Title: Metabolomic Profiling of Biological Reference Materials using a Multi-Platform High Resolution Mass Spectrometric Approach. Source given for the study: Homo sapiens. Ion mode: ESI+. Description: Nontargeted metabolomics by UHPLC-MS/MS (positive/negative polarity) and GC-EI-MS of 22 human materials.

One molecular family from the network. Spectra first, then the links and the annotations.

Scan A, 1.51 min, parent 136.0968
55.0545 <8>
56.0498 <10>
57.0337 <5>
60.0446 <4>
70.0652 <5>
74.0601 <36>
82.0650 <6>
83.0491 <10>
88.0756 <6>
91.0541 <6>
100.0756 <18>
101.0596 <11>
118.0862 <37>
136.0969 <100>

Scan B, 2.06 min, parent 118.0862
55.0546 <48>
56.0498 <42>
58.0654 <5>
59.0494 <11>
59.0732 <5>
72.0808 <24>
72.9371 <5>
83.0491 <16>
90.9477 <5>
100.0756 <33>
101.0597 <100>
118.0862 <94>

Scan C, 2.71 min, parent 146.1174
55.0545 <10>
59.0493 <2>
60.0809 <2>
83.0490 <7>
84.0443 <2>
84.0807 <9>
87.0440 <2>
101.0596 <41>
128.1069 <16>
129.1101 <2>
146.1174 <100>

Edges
C - B: 28.0312 (+C2H4)
A - B: 18.0106 (+H2O)

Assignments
B: Tentative: 5-aminopentanoate (C5H11NO2, [M+H]+), NCCCCC(=O)O, or a close isomer. The spectrum does not separate it from 3-Amino-2,2-dimethylpropanoic acid (CC(C)(CN)C(=O)O). Belongs to Organic acids and derivatives / Carboxylic acids and derivatives.
C: Peaks explained: 128.1069 C7H14NO+, 101.0596 C5H9O2+, 55.0545 C4H7+. Ion formula C7H16NO2+; adduct and structure open. (p = 1.00)
A: Level 3: related to the [M+H]+ ion of Fagomine, OCC1NCCC(O)C1O, with -C (-12.0000 Da). 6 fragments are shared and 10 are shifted. Likely C5H13NO3, observed as [M+H]+. Treat the relationship as a lead only.
